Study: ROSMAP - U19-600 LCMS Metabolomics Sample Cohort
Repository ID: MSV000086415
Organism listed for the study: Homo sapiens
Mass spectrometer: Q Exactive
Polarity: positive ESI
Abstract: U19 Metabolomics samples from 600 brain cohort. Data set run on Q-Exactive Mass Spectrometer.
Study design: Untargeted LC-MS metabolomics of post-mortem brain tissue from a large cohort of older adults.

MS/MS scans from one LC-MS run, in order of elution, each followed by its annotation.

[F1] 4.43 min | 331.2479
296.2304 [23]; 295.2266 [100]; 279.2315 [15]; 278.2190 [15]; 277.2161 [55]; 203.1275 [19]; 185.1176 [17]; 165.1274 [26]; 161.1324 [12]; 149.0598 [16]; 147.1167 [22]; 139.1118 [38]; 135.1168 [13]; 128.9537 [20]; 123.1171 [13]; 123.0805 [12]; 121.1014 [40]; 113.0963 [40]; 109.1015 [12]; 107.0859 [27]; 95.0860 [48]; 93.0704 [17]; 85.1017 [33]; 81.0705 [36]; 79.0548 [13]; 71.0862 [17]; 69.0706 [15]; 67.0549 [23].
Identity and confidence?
Fragments: 295.2266 C18H31O3+, 277.2161 C18H29O2+, 113.0963 C7H13O+, 95.0860 C7H11+. Likely formula C18H34O5 ([M+H]+, ion C18H35O5+). (p = 0.97)

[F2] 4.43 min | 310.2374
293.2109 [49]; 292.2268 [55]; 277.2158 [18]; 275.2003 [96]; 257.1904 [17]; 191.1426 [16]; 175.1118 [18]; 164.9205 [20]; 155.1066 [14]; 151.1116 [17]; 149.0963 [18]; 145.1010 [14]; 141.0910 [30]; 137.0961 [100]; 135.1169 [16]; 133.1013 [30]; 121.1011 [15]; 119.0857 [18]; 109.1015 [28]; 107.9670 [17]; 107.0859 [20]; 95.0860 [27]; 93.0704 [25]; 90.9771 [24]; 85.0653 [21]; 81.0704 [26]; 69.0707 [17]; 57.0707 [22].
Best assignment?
Assigned ions: 293.2109 C18H29O3+, 275.2003 C18H27O2+, 141.0910 C8H13O2+, 137.0961 C9H13O+. The ion is C18H32NO3+. (p = 0.99)

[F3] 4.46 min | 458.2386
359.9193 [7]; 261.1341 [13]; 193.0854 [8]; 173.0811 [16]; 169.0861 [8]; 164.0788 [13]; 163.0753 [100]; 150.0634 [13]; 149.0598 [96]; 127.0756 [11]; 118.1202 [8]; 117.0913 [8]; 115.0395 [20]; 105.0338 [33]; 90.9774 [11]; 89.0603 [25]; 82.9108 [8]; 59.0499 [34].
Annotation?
Main product ions: 163.0753 C10H11O2+, 149.0598 C9H9O2+, 59.0499 C3H7O+. Likely formula C22H32O9 ([M+NH4]+, ion C22H36NO9+). Class: Benzene and substituted derivatives. (p = 0.94)

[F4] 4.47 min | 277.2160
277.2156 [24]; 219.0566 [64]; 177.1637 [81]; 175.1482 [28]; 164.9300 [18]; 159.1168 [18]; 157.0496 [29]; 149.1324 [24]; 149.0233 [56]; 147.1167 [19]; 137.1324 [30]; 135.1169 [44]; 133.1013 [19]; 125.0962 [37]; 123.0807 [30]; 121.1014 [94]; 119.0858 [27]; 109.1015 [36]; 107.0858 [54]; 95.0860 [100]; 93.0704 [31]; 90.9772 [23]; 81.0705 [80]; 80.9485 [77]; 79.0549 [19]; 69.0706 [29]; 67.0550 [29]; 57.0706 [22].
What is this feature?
Fragments: 177.1637 C13H21+, 121.1014 C9H13+, 95.0860 C7H11+. The ion is C18H29O2+. (p = 1.00)

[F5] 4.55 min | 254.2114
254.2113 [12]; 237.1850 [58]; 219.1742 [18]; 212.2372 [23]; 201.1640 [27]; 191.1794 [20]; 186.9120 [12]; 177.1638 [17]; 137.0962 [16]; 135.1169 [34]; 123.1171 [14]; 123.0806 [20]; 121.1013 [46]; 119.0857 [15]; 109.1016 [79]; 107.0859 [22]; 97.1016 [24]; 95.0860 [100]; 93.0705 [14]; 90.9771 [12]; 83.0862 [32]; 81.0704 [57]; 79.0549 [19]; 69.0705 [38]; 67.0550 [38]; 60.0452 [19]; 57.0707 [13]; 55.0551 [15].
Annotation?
Fragment formulas: 237.1850 C15H25O2+, 109.1016 C8H13+, 95.0860 C7H11+, 81.0704 C6H9+. The ion is C15H28NO2+. (p = 1.00)

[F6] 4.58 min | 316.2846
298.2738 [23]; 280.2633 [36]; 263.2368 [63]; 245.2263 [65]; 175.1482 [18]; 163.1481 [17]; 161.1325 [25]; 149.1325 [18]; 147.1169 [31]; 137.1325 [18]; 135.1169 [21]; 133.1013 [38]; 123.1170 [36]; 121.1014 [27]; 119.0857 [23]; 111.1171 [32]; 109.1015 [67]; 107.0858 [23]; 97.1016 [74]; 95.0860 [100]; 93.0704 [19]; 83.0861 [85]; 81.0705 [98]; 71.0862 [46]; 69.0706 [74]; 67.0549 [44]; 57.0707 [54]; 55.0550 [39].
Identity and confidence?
Peaks explained: 109.1015 C8H13+, 97.1016 C7H13+, 95.0860 C7H11+, 83.0861 C6H11+, 81.0705 C6H9+, 69.0706 C5H9+. The ion is C18H38NO3+. (p = 1.00)

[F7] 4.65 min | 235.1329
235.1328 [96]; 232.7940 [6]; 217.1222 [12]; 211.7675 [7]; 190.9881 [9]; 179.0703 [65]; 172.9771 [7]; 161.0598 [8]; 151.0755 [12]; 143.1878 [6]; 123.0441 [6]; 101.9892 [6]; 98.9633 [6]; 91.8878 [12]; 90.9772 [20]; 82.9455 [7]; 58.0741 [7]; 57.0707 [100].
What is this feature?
Fragment formulas: 179.0703 C10H11O3+, 57.0707 C4H9+. Likely formula C14H18O3 ([M+H]+, ion C14H19O3+). (p = 0.94).
Ranked candidates for C14H18O3 [M+H]+: 7-tert-butyl-5,8-dihydroxy-3,4-dihydro-2H-naphthalen-1-one, CC(C)(C)c1cc(O)c2c(c1O)C(=O)CCC2 0.09; 1-(3-acetyl-5-tert-butyl-2-hydroxyphenyl)ethanone, CC(=O)c1cc(C(C)(C)C)cc(C(C)=O)c1O 0.04; CC(C)(C)c1cc(C(=O)O)c(O)c2c1CCC2 0.04; none of these 0.83

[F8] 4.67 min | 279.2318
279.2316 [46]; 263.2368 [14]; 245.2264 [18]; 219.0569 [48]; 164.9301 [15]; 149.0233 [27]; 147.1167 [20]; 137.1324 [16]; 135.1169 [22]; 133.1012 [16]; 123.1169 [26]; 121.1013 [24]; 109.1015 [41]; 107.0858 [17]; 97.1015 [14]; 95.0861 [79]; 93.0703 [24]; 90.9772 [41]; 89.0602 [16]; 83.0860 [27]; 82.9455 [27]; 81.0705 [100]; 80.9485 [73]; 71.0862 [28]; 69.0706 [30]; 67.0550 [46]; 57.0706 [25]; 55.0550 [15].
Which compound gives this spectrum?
Main product ions: 95.0861 C7H11+, 81.0705 C6H9+, 67.0550 C5H7+. The ion is C18H31O2+. (p = 1.00)

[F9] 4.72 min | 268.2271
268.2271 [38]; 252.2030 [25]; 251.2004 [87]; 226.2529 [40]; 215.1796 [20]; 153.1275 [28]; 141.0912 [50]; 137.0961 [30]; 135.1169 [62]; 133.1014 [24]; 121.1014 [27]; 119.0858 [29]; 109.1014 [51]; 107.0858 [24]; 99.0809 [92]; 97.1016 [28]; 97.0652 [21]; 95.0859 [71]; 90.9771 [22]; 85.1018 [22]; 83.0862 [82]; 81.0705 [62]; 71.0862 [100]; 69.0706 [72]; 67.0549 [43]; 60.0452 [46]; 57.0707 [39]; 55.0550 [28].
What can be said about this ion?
Fragment formulas: 99.0809 C6H11O+, 71.0862 C5H11+. The ion is C16H30NO2+. (p = 0.96)

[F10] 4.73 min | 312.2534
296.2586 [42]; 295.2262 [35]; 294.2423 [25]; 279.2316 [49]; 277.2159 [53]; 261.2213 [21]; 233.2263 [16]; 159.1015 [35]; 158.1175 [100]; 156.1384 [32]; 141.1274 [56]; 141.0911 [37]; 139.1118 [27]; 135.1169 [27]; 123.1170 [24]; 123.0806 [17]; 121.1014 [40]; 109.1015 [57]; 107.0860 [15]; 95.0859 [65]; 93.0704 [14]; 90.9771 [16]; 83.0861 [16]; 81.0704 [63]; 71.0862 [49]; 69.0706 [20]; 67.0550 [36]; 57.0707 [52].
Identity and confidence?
Assigned ions: 158.1175 C8H16NO2+, 109.1015 C8H13+, 95.0859 C7H11+, 81.0704 C6H9+. The ion is C18H34NO3+. (p = 1.00)

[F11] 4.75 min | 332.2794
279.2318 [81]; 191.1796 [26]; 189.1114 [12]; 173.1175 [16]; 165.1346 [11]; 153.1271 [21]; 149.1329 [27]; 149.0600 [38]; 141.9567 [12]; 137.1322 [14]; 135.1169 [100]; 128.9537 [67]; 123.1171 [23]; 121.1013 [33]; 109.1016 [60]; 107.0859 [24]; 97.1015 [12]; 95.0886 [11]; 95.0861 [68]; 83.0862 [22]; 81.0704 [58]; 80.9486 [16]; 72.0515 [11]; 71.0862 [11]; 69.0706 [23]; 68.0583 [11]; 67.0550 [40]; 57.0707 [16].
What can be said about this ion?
Assigned ions: 279.2318 C18H31O2+, 135.1169 C10H15+, 95.0861 C7H11+. Likely formula C18H34O4 ([M+NH4]+, ion C18H38NO4+). (p = 0.92)

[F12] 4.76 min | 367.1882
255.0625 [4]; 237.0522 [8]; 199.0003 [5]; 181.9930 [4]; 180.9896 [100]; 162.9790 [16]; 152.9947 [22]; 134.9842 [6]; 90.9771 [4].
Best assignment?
Assigned ions: 237.0522 C8H14O6P+, 180.9896 C4H6O6P+, 162.9790 C4H4O5P+, 152.9947 C3H6O5P+. Likely formula C16H31O7P ([M+H]+, ion C16H32O7P+). Class: Organic phosphonic acids and derivatives. (p = 0.94).
Ranked candidates for C16H31O7P [M+H]+: CCCCOC(=O)CC(C(=O)O)P(=O)(OCCCC)OCCCC (in silico) 0.07; CCCCOC(=O)CC(C(=O)OCCCC)P(=O)(OCC)OCC (in silico) 0.05; none of these 0.88

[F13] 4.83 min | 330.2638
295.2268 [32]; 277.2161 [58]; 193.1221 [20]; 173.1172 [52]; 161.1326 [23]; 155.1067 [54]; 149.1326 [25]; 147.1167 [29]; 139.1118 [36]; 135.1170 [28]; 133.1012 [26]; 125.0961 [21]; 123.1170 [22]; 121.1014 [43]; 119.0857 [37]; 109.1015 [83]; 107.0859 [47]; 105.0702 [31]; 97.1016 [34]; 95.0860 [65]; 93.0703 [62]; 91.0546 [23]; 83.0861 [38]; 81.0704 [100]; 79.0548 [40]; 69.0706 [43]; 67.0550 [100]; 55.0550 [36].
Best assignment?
Assigned ions: 81.0704 C6H9+, 67.0550 C5H7+. Likely formula C18H32O4 ([M+NH4]+, ion C18H36NO4+). (p = 0.99)

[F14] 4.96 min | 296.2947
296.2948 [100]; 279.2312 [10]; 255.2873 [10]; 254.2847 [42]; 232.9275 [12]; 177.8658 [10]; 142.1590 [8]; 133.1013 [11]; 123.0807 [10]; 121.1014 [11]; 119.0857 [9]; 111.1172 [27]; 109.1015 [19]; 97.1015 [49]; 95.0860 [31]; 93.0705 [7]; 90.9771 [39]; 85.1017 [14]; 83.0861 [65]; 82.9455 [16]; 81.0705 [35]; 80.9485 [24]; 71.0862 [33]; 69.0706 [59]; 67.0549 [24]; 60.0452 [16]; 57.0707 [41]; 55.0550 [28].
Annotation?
Peaks explained: 254.2847 C17H36N+, 97.1015 C7H13+, 83.0861 C6H11+, 69.0706 C5H9+. The ion is C19H38NO+. (p = 0.98)

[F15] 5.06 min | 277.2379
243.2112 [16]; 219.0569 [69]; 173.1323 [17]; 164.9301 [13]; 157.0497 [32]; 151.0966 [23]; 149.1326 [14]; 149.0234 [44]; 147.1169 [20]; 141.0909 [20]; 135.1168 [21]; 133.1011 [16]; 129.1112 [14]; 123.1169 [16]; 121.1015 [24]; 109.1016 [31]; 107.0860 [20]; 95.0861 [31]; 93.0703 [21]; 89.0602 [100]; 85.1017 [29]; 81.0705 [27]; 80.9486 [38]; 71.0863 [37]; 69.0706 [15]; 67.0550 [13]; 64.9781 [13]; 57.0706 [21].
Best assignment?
Assigned ions: 121.1015 C9H13+, 109.1016 C8H13+, 95.0861 C7H11+, 85.1017 C6H13+, 81.0705 C6H9+, 71.0863 C5H11+. Likely formula C15H32O4 ([M+H]+, ion C15H33O4+). (p = 0.92)

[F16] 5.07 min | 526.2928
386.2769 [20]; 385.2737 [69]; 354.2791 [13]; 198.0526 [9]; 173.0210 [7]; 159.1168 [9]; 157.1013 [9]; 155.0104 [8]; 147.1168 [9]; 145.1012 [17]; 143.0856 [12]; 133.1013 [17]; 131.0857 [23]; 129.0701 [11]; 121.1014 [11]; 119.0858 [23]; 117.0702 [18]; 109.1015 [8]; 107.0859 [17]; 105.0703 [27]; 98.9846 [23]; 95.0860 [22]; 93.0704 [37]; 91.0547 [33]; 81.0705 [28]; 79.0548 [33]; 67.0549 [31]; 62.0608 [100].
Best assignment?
Fragments: 385.2737 C25H37O3+, 62.0608 C2H8NO+. LPE 22:6, C27H44NO7P, [M+H]+; lysophosphatidylethanolamine by its class-specific fragments.

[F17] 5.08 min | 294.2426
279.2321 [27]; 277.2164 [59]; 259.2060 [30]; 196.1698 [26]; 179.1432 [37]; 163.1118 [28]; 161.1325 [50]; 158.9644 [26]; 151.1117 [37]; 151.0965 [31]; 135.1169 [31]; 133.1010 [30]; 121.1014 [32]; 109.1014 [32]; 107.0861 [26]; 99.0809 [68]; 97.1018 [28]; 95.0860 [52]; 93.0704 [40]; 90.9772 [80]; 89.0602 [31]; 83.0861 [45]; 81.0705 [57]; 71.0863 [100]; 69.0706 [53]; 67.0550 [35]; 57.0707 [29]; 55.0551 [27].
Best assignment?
Main product ions: 277.2164 C18H29O2+, 99.0809 C6H11O+, 71.0863 C5H11+. The ion is C18H32NO2+. (p = 1.00)

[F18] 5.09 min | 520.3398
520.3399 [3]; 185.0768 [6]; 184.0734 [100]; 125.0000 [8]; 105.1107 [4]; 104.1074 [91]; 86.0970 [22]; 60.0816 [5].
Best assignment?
Fragment formulas: 184.0734 C5H15NO4P+, 125.0000 C2H6O4P+, 104.1074 C5H14NO+, 86.0970 C5H12N+, 60.0816 C3H10N+. LPC 18:2, C26H50NO7P, [M+H]+; lysophosphatidylcholine by its class-specific fragments.

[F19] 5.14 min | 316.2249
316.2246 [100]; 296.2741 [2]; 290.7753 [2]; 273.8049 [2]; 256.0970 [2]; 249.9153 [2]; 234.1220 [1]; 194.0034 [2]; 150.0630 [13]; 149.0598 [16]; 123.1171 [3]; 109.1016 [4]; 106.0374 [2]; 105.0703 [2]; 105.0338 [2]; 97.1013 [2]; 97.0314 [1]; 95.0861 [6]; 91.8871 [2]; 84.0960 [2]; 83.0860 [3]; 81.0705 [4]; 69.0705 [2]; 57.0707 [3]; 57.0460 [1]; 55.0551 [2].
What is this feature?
The ion is C18H31NNaO2+. This ion alone may not settle the call. (p = 0.98)

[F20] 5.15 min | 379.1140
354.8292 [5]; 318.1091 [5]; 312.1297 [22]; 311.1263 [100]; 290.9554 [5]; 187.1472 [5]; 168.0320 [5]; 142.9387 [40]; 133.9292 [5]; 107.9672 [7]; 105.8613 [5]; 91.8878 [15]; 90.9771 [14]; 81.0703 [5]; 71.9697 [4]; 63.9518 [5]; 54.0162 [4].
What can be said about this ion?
Unassigned.
